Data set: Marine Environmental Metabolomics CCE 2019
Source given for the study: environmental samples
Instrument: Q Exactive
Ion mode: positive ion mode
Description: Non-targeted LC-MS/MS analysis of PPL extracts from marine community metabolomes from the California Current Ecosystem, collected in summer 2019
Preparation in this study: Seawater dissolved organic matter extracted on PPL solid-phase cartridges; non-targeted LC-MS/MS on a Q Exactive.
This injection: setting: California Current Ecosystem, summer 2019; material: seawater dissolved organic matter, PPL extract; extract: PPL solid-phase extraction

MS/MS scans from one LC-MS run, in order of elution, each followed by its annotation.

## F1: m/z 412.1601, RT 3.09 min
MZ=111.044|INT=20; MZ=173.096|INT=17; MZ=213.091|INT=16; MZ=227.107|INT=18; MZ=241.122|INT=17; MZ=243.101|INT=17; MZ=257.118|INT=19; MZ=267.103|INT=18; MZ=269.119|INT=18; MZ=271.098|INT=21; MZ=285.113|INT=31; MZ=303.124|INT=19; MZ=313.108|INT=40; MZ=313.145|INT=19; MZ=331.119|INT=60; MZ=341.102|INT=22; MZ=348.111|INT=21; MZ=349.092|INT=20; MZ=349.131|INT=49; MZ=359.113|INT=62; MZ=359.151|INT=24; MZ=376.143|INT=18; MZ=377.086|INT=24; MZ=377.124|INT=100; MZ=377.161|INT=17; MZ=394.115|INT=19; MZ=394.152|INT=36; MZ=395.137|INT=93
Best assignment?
Unassigned.

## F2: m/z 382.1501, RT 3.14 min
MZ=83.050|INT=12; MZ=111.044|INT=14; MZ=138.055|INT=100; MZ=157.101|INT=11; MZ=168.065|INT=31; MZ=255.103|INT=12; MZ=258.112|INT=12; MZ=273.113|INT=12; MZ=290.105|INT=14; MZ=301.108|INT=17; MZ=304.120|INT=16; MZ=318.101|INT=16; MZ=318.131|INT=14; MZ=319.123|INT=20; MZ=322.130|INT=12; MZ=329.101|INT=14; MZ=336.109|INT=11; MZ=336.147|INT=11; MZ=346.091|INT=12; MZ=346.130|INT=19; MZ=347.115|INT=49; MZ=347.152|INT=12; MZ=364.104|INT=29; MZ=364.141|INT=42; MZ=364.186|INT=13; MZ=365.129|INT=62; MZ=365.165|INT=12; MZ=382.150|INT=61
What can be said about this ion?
The ion is C18H24NO8+.
Assigned peaks: m/z 83.050 C5H7O+; m/z 111.044 C6H7O2+; m/z 138.055 C7H8NO2+; m/z 157.101 C12H13+; m/z 168.065 C8H10NO3+; m/z 255.103 C16H15O3+ (loss of C2H9NO5); m/z 273.113 C16H17O4+ (loss of C2H7NO4); m/z 301.108 C17H17O5+ (loss of CH7NO3); m/z 304.120 C16H18NO5+ (loss of C2H6O3); m/z 318.131 C14H22O8+•; m/z 322.130 C16H20NO6+ (loss of C2H4O2); m/z 336.109 C16H18NO7+ (loss of C2H6O); m/z 346.130 C18H20NO6+ (loss of 2 H2O); m/z 347.115 C18H19O7+ (loss of H2O + NH3); m/z 364.141 C18H22NO7+ (loss of H2O); m/z 382.150 precursor

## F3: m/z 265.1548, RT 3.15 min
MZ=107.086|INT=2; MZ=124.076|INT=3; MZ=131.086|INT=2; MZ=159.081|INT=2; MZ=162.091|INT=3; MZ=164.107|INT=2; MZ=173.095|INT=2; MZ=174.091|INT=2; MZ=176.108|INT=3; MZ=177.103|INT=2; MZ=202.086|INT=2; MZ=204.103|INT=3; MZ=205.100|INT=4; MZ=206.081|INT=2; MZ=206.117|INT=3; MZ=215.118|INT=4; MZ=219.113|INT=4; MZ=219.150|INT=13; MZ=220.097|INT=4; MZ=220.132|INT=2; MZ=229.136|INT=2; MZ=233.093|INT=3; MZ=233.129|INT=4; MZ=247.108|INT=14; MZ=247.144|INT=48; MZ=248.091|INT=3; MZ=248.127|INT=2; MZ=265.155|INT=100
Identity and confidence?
The ion is C14H21N2O3+.
Assigned peaks: m/z 124.076 C7H10NO+ (loss of C7H11NO2); m/z 162.091 C10H12NO+ (loss of C4H9NO2); m/z 164.107 C10H14NO+ (loss of C4H7NO2); m/z 176.108 C11H14NO+ (loss of C3H7NO2); m/z 177.103 C10H13N2O+ (loss of C4H8O2); m/z 204.103 C12H14NO2+ (loss of C2H7NO); m/z 206.081 C11H12NO3+ (loss of C3H9N); m/z 215.118 C13H15N2O+ (loss of CH6O2); m/z 219.113 C12H15N2O2+ (loss of C2H6O); m/z 219.150 C13H19N2O+ (loss of CH2O2); m/z 233.129 C13H17N2O2+ (loss of CH4O); m/z 247.144 C14H19N2O2+ (loss of H2O); m/z 265.155 precursor
